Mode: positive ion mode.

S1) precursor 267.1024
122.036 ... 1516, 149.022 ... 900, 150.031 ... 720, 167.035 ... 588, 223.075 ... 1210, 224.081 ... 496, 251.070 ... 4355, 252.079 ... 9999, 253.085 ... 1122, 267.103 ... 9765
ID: Composition C17H15O3+; not identified further. Class: Flavonoids. Confidence 0.99. RT 3.3 min.

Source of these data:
MS platform: Maxis II HD Bruker q-TOF
Run type: standard
Material: 7-methoxy-1-methyl-3,4-dihydro-2H-pyrido[3,4-b]indole
Study: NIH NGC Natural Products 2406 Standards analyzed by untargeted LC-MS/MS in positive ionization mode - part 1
Keywords: Natural Products, NIH, Standards, Spectral libraries, Pure compounds
Accession: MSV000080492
